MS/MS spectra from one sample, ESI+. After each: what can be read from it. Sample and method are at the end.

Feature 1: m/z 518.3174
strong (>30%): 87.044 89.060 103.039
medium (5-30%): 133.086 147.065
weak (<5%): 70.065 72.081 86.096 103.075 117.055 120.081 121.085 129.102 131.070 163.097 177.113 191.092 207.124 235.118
Likely formula C22H44O12 ([M+NH4]+, ion C22H48NO12+). Likely class: Carboxylic acids and derivatives. tR 281 s.
Assigned peaks: 87.044 = C4H7O2+; 89.060 = C4H9O2+; 103.039 = C4H7O3+; 131.070 = C6H11O3+; 147.065 = C6H11O4+; 235.118 = C10H19O6+
Structure candidates for C22H44O12 [M+NH4]+, most likely first: CCOC(=O)COCCOCCOCCOCCOCCOCCOCCOCCOCCO (in silico): 0.20; COC(=O)CCOCCOCCOCCOCCOCCOCCOCCOCCOCCO: 0.03; something else: 0.77

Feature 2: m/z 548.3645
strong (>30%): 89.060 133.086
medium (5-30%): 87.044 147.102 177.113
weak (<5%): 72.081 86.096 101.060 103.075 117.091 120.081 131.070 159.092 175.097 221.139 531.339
Level 3: related to the [M+NH4]+ ion of undecaethylene glycol, OCCOCCOCCOCCOCCOCCOCCOCCOCCOCCOCCO, with +C2H4 (+28.0313 Da). 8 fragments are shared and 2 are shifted. Formula C24H50O12, [M+NH4]+. The link is tentative. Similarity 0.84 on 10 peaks. tR 281 s.
Assigned peaks: 87.044 = C4H7O2+; 89.060 = C4H9O2+; 117.091 = C6H13O2+; 131.070 = C6H11O3+; 175.097 = C8H15O4+; 177.113 = C8H17O4+; 221.139 = C10H21O5+; 531.339 = C24H51O12+ (loss of NH3)

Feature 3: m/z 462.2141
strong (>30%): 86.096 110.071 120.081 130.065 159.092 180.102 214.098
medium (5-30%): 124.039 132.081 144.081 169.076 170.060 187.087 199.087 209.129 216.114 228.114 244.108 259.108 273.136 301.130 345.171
Likely formula C25H27N5O4 ([M+H]+, ion C25H28N5O4+). tR 282 s.
Assigned peaks: 86.096 = C5H12N+; 110.071 = C5H8N3+; 120.081 = C8H10N+; 124.039 = C6H6NO2+; 130.065 = C9H8N+; 132.081 = C9H10N+; 144.081 = C10H10N+; 159.092 = C10H11N2+; 169.076 = C11H9N2+; 170.060 = C11H8NO+; 180.102 = C10H14NO2+; 187.087 = C11H11N2O+; 199.087 = C12H11N2O+; 209.129 = C11H17N2O2+; 214.098 = C12H12N3O+; 216.114 = C12H14N3O+; 228.114 = C13H14N3O+; 244.108 = C13H14N3O2+; 259.108 = C14H15N2O3+; 301.130 = C15H17N4O3+ (loss of C10H11NO); 345.171 = C21H21N4O+ (loss of C4H7NO3)
Structure candidates for C25H27N5O4 [M+H]+, most likely first: CC(NC(=O)C(Cc1c[nH]c2ccccc12)NC(=O)C(N)Cc1c[nH]c2ccccc12)C(=O)O: 0.50; something else: 0.50

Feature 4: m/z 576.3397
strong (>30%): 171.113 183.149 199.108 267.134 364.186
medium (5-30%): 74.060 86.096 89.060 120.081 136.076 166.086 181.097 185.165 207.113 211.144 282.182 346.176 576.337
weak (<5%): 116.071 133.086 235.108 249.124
Likely formula C29H45N5O7 ([M+H]+, ion C29H46N5O7+). Likely class: Polypeptides. tR 279 s.
Assigned peaks: 74.060 = C3H8NO+; 86.096 = C5H12N+; 116.071 = C5H10NO2+; 120.081 = C8H10N+; 136.076 = C8H10NO+; 166.086 = C9H12NO2+; 171.113 = C8H15N2O2+; 181.097 = C9H13N2O2+; 183.149 = C10H19N2O+; 185.165 = C10H21N2O+; 199.108 = C9H15N2O3+; 207.113 = C11H15N2O2+; 211.144 = C11H19N2O2+; 235.108 = C12H15N2O3+; 249.124 = C13H17N2O3+; 267.134 = C13H19N2O4+; 282.182 = C14H24N3O3+; 346.176 = C18H24N3O4+; 364.186 = C18H26N3O5+; 576.337 = C29H46N5O7+ precursor
Structure candidates for C29H45N5O7 [M+H]+, most likely first: CC(C)CC(N)C(=O)NC(C(=O)N1CCCC1C(=O)NC(C(=O)NC(Cc1ccccc1)C(=O)O)C(C)O)C(C)C (in silico): 0.11; CCC(C)C(N)C(=O)NC(C(=O)N1CCCC1C(=O)NC(C(=O)NC(Cc1ccccc1)C(=O)O)C(C)O)C(C)C (in silico): 0.09; something else: 0.80

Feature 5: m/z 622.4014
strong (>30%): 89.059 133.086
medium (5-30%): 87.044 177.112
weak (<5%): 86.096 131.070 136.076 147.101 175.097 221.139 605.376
Likely formula C27H56O14 ([M+NH4]+, ion C27H60NO14+). Likely class: Organooxygen compounds. tR 278 s.
Assigned peaks: 87.044 = C4H7O2+; 89.059 = C4H9O2+; 131.070 = C6H11O3+; 177.112 = C8H17O4+
Structure candidates for C27H56O14 [M+NH4]+, most likely first: COCCOCCOCCOCCOCCOCCOCCOCCOCCOCCOCCOCCOCCO: 0.30; CC(O)COCCOCCOCCOCCOCCOCCOCCOCCOCCOCCOCCOCCO (in silico): 0.04; something else: 0.66

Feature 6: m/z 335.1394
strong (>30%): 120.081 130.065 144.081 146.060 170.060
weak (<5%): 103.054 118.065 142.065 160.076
Composition C20H19N2O3+; not identified further. tR 280 s.
Assigned peaks: 120.081 = C8H10N+; 130.065 = C9H8N+; 144.081 = C10H10N+ (loss of C10H9NO3); 146.060 = C9H8NO+ (loss of C11H11NO2); 170.060 = C11H8NO+ (loss of C9H11NO2)

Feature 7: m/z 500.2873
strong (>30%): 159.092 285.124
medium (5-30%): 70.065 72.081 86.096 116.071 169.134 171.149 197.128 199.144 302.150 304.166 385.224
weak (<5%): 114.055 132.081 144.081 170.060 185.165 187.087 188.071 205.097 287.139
Likely formula C26H37N5O5 ([M+H]+, ion C26H38N5O5+). tR 279 s.
Assigned peaks: 70.065 = C4H8N+; 72.081 = C4H10N+; 86.096 = C5H12N+; 116.071 = C5H10NO2+; 132.081 = C9H10N+; 159.092 = C10H11N2+; 169.134 = C9H17N2O+; 170.060 = C11H8NO+; 171.149 = C9H19N2O+; 197.128 = C10H17N2O2+; 199.144 = C10H19N2O2+; 285.124 = C16H17N2O3+; 302.150 = C16H20N3O3+ (loss of C10H18N2O2); 304.166 = C16H22N3O3+ (loss of C10H16N2O2); 385.224 = C21H29N4O3+ (loss of C5H9NO2)
Structure candidates for C26H37N5O5 [M+H]+, most likely first: CC(C)C(N)C(=O)NC(C(=O)NC(Cc1c[nH]c2ccccc12)C(=O)N1CCCC1C(=O)O)C(C)C (in silico): 0.15; something else: 0.85

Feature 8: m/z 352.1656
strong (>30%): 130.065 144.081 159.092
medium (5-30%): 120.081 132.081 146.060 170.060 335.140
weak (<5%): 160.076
Putatively Trp-Phe (C20H21N3O3, [M+H]+): NC(Cc1c[nH]c2ccccc12)C(=O)NC(Cc1ccccc1)C(=O)O. Class: Organic acids and derivatives > Carboxylic acids and derivatives. tR 280 s.
Assigned peaks: 120.081 = C8H10N+ phenylalanine immonium; 130.065 = C9H8N+ indolylmethyl (quinolinium); 132.081 = C9H10N+; 144.081 = C10H10N+; 146.060 = C9H8NO+; 159.092 = C10H11N2+ tryptophan immonium; 160.076 = C10H10NO+ (loss of C10H12N2O2); 170.060 = C11H8NO+ (loss of C9H14N2O2); 335.140 = C20H19N2O3+ (loss of NH3)

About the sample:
Sample origin: Burkholderia
Acquired on: Orbitrap ID-X
Preparation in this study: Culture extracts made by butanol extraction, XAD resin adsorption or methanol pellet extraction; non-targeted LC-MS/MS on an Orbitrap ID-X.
Sample metadata: extract: XAD resin; method: Orbitrap ID-X LC-MS/MS; genotype: empty vector control
Study: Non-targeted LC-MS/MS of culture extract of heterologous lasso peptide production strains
